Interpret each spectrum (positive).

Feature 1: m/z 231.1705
strong (>30%): 86.0965 [C5H12N+] 100.0756 [C5H10NO+] 214.1437 [C11H20NO3+ loss of NH3] 231.1698 [C11H23N2O3+ (precursor)]
medium (5-30%): 70.0654 [C4H8N+] 72.0811 [C4H10N+] 102.0548 [C4H8NO2+] 118.0861 [C5H12NO2+] 129.1020 [C6H13N2O+] 132.1017 [C6H14NO2+ loss of C5H9NO] 168.1381 [C10H18NO+ loss of CH5NO2] 215.1464
weak (<5%): 56.0499 [C3H6N+] 60.0450 69.0703 84.0445 [C4H6NO+] 84.0809 [C5H10N+] 87.0997 112.0753 120.0802 184.0962 196.1332 208.9552 212.0915
Annotation?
C11H23N2O3+; most likely C11H22N2O3 as [M+H]+. No structure assigned. Confidence 0.99. tR 90 s.
Possible structures for C11H22N2O3 [M+H]+ (probability): 2-(5-aminopentanoylamino)-4-methylpentanoic acid, CC(C)CC(NC(=O)CCCCN)C(=O)O (36%); none of these (64%)

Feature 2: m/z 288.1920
strong (>30%): 86.0965 [C5H12N+] 143.1178 [C7H15N2O+]
medium (5-30%): 72.0810 [C4H10N+] 75.0555 [C2H7N2O+] 84.0808 [C5H10N+] 116.0705 [C5H10NO2+] 118.0862 [C5H12NO2+] 129.1021 [C6H13N2O+] 132.1018 [C6H14NO2+] 144.1215 157.0972 [C7H13N2O2+] 171.1127 [C8H15N2O2+] 264.0175 282.0280
weak (<5%): 70.0655 87.0997 112.0755 117.0738 130.1057 157.1336 172.1165 203.1387 238.0384 271.1647 283.0315
What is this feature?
C13H26N3O4+; most likely C13H25N3O4 as [M+H]+. No structure assigned. Confidence 0.97. tR 100 s.
Possible structures for C13H25N3O4 [M+H]+ (probability): Gly-Ile-Val, CCC(C)C(NC(=O)CN)C(=O)NC(C(=O)O)C(C)C (23%); Gly-Leu-Val, CC(C)CC(NC(=O)CN)C(=O)NC(C(=O)O)C(C)C (7%); none of these (70%)

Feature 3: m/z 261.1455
strong (>30%): 84.0445 [C4H6NO+] 86.0965 [C5H12N+] 132.1019 [C6H14NO2+]
medium (5-30%): 87.0998 130.0499 [C5H8NO3+] 144.0807 159.0917 198.1123 [C10H16NO3+ loss of CH5NO2] 244.1175 [C11H18NO5+ loss of NH3] 245.0922 261.1441 [C11H21N2O5+ (precursor)]
weak (<5%): 70.0655 84.0810 86.0601 [C4H8NO+] 120.0809 132.0812 133.1053 142.0499 [C6H8NO3+] 170.0600 203.0815 243.1343 [C11H19N2O4+ loss of H2O]
Annotation?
[M+H]+, C11H20N2O5, CC(C)CC(NC(=O)CCC(N)C(=O)O)C(=O)O, gamma-Glutamylleucine [level 2] A positional isomer or stereoisomer could give the same spectrum. Compound class: Carboxylic acids and derivatives. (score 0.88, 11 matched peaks). tR 69 s.

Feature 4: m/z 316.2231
strong (>30%): 86.0965 [C5H12N+] 199.1802 [C11H23N2O+]
medium (5-30%): 70.0654 [C4H8N+] 87.0998 116.0705 [C5H10NO2+] 129.1021 [C6H13N2O+] 149.0597 [C9H9O2+] 157.0971 [C7H13N2O2+] 185.0919 [C8H13N2O3+] 203.1390 [C9H19N2O3+] 227.1752 [C12H23N2O2+ loss of C3H7NO2] 229.1545 [C11H21N2O3+ loss of C4H9NO]
weak (<5%): 60.0448 72.0809 [C4H10N+] 84.0445 84.0809 105.0334 150.0632 173.1287 200.1838 272.1711
Identity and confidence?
C15H30N3O4+; most likely C15H29N3O4 as [M+H]+. No structure assigned. Confidence 0.99. tR 87 s.

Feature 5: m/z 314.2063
strong (>30%): 72.0811 [C4H10N+] 110.0713 [C5H8N3+] 116.0706 [C5H10NO2+] 149.0598 [C9H9O2+] 314.2066 [C15H28N3O4+ (precursor)]
medium (5-30%): 70.0654 [C4H8N+] 84.0810 [C5H10N+] 86.0965 [C5H12N+] 95.0603 [C5H7N2+] 104.0527 105.0335 [C7H5O+] 112.0869 [C5H10N3+] 129.1020 [C6H13N2O+] 156.0766 [C6H10N3O2+] 171.1492 [C9H19N2O+] 199.1436 [C10H19N2O2+] 215.1399 [C10H19N2O3+ loss of C5H9NO] 268.0970 268.2016 [C14H26N3O2+ loss of CH2O2] 269.2047
weak (<5%): 56.0499 [C3H6N+] 73.0842 83.0607 84.0446 [C4H6NO+] 102.0550 117.0739 120.0807 136.0757 172.1159 270.2176 286.1055
Best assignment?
C15H28N3O4+; most likely C15H27N3O4 as [M+H]+. No structure assigned. Confidence 0.96. tR 66 s.
Possible structures for C15H27N3O4 [M+H]+ (probability): Val-Val-Pro, CC(C)C(N)C(=O)NC(C(=O)N1CCCC1C(=O)O)C(C)C (28%); none of these (72%)

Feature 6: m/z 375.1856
strong (>30%): 72.0811 [C4H10N+] 86.0966 [C5H12N+] 132.1018 [C6H14NO2+] 217.0819 [C8H13N2O5+]
medium (5-30%): 70.0653 [C4H8N+] 74.0603 [C3H8NO+] 84.0444 [C4H6NO+] 84.0808 [C5H10N+] 88.0393 [C3H6NO2+] 102.0548 [C4H8NO2+] 116.0707 [C5H10NO2+] 120.0808 [C8H10N+] 129.1022 [C6H13N2O+] 136.0757 [C8H10NO+] 141.0655 [C6H9N2O2+] 143.1178 [C7H15N2O+] 159.0770 [C6H11N2O3+] 179.0341 181.0607 [C8H9N2O3+] 187.0711 [C7H11N2O4+] 189.1237 [C8H17N2O3+] 199.0712 [C8H11N2O4+] 217.1546 [C10H21N2O3+] 240.1343 [C11H18N3O3+] 244.0932 [C9H14N3O5+] 245.0765 [C9H13N2O6+]
weak (<5%): 56.0500 [C3H6N+] 60.0447 [C2H6NO+] 87.0549 [C3H7N2O+] 110.0711 150.0555 [C8H8NO2+] 151.0390 [C8H7O3+] 196.0605 [C9H10NO4+] 201.1229 [C9H17N2O3+] 211.1440 [C11H19N2O2+] 213.1237 [C10H17N2O3+]
What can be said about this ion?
C15H27N4O7+; most likely C15H26N4O7 as [M+H]+. No structure assigned. Confidence 0.91. tR 70 s.

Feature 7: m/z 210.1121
strong (>30%): 96.0443 [C5H6NO+] 149.0597 [C9H9O2+ loss of C2H7NO] 210.1123 [C11H16NO3+ (precursor)]
medium (5-30%): 69.0702 [C5H9+] 70.0654 [C4H8N+] 84.9598 86.0964 [C5H12N+] 105.0331 [C7H5O+] 120.0806 [C8H10N+ loss of C3H6O3] 150.0646 163.0582 163.0747 [C10H11O2+ loss of CH5NO]
weak (<5%): 56.9652 59.0495 73.0652 81.0699 84.0807 [C5H10N+] 93.0699 95.0856 97.0481 99.0444 109.1011 118.0499 122.0956 123.0440 141.1020 145.0284 149.0963 152.0061 156.0762 168.0769 177.0549 186.9649 191.0696 192.1012 199.7979
Which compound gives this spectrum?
Composition C11H16NO3+; not identified further. Confidence 0.99. tR 80 s.

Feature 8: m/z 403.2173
strong (>30%): 72.0811 [C4H10N+] 86.0965 [C5H12N+]
medium (5-30%): 55.0549 [C4H7+] 70.0655 [C4H8N+] 84.0445 [C4H6NO+] 84.0810 [C5H10N+] 87.0552 [C3H7N2O+] 90.0549 [C3H8NO2+] 102.0545 [C4H8NO2+] 110.0710 [C5H8N3+] 116.0707 [C5H10NO2+] 118.0861 [C5H12NO2+] 129.1023 [C6H13N2O+] 133.0603 [C4H9N2O3+] 140.0680 157.1334 [C8H17N2O+] 159.0768 [C6H11N2O3+] 187.0709 [C7H11N2O4+] 187.1076 [C8H15N2O3+] 201.0867 [C8H13N2O4+] 201.1236 [C9H17N2O3+] 217.1545 [C10H21N2O3+]
weak (<5%): 53.0050 53.0448 73.0843 86.0497 143.1178 [C7H15N2O+] 153.8785 175.1075 185.1282 [C9H17N2O2+] 185.1648 [C10H21N2O+] 245.0475 269.7397 320.0034
Which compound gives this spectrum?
C17H31N4O7+; most likely C17H30N4O7 as [M+H]+. No structure assigned. Likely class: Polypeptides. Confidence 0.92. tR 74 s.

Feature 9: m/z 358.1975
strong (>30%): 70.0654 [C4H8N+] 86.0965 [C5H12N+] 132.1019 [C6H14NO2+] 181.0972 [C9H13N2O2+] 209.0921 [C10H13N2O3+]
medium (5-30%): 72.0811 [C4H10N+] 84.0445 [C4H6NO+] 84.0810 [C5H10N+] 102.0551 [C4H8NO2+] 116.0704 [C5H10NO2+] 129.1024 [C6H13N2O+] 173.0922 [C7H13N2O3+] 182.1001 210.0955 229.1549 [C11H21N2O3+]
weak (<5%): 71.0686 87.0998 133.0607 133.1050 185.1645 187.1080 [C8H15N2O3+] 199.1804 245.1142 358.1992 [C16H28N3O6+ (precursor)]
Annotation?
C16H28N3O6+; most likely C16H27N3O6 as [M+H]+. No structure assigned. Likely class: Carboxylic acids and derivatives. Confidence 0.98. tR 78 s.
Possible structures for C16H27N3O6 [M+H]+ (probability): Pro-Glu-Ile, CCC(C)C(NC(=O)C(CCC(=O)O)NC(=O)C1CCCN1)C(=O)O (12%); Glu-Ile-Pro, CCC(C)C(NC(=O)C(N)CCC(=O)O)C(=O)N1CCCC1C(=O)O (3%); none of these (85%)

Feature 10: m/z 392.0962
strong (>30%): 149.0233 [C8H5O3+] 392.0946 [C16H19NNaO9+ (precursor)]
medium (5-30%): 57.0703 [C4H9+] 70.0654 [C4H8N+] 71.0857 [C5H11+] 72.0811 [C4H10N+] 84.0447 [C4H6NO+] 84.0810 [C5H10N+] 86.0964 [C5H12N+] 104.0527 110.0716 116.0708 [C5H10NO2+] 129.1024 148.0609 [C5H10NO4+] 150.0267 167.0334 [C8H7O4+] 172.1157 217.1369 230.0421 [C10H9NNaO4+] 245.1323 307.1645 309.1805 355.1862 376.1666
weak (<5%): 56.0502 130.0503 132.1024 136.0764 147.0774 166.0527 229.1548 230.1391 261.1447 317.1293 357.2039 373.1975
What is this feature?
C16H19NNaO9+; most likely C16H19NO9 as [M+Na]+. No structure assigned. This ion alone may not settle the call. Confidence 0.90. tR 82 s.

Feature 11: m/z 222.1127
strong (>30%): 58.0656 [C3H8N+] 119.0492 [C8H7O+] 178.1224 [C11H16NO+ loss of CO2] 222.1128 [C12H16NO3+ (precursor)]
medium (5-30%): 90.9765 91.0543 [C7H7+] 120.0809 [C8H10N+] 135.0441 [C8H7O2+ loss of C4H9NO] 163.0390 [C9H7O3+ loss of C3H9N] 165.0645 199.9963
weak (<5%): 57.0703 59.0734 67.0929 70.0656 [C4H8N+] 72.0984 73.0286 [C3H5O2+] 84.0809 [C5H10N+] 86.0966 [C5H12N+] 120.0529 133.0648 [C9H9O+ loss of C3H7NO2] 149.0593 162.0547 [C9H8NO2+ loss of C3H8O] 163.0754 [C10H11O2+ loss of C2H5NO] 176.9809 179.1257 205.0978
What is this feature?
Composition C12H16NO3+; not identified further. Confidence 1.00. tR 84 s.
Possible structures for C12H16NO3 [M]+ (probability): C[N+](C)(C)CC(=O)c1ccc(C(=O)O)cc1 (in silico) (9%); C[N+](C)(C)C(C(=O)O)C(=O)c1ccccc1 (in silico) (7%); none of these (84%)

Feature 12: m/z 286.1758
strong (>30%): 70.0654 [C4H8N+] 72.0811 [C4H10N+] 86.0965 [C5H12N+] 116.0704 [C5H10NO2+] 127.0866 [C6H11N2O+] 155.0815 [C7H11N2O2+]
medium (5-30%): 84.0807 [C5H10N+] 110.0711 [C5H8N3+] 129.1022 [C6H13N2O+] 173.0927 [C7H13N2O3+] 229.1544 [C11H21N2O3+ loss of C2H3NO] 286.1752 [C13H24N3O4+ (precursor)]
weak (<5%): 55.0546 71.0688 74.0603 84.0444 [C4H6NO+] 88.0393 95.0855 120.0804 128.0901 130.0500 130.0859 132.1010 144.1018 [C7H14NO2+] 156.0859 202.0180 226.0784 226.2562 241.1179 255.1057
Annotation?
C13H24N3O4+; most likely C13H23N3O4 as [M+H]+. No structure assigned. Confidence 0.98. tR 81 s.
Possible structures for C13H23N3O4 [M+H]+ (probability): Gly-Pro-Ile, CCC(C)C(NC(=O)C1CCCN1C(=O)CN)C(=O)O (16%); Gly-Pro-Leu, CC(C)CC(NC(=O)C1CCCN1C(=O)CN)C(=O)O (10%); none of these (74%)

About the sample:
Organism: Mus musculus
Mass spectrometer: Q Exactive
Study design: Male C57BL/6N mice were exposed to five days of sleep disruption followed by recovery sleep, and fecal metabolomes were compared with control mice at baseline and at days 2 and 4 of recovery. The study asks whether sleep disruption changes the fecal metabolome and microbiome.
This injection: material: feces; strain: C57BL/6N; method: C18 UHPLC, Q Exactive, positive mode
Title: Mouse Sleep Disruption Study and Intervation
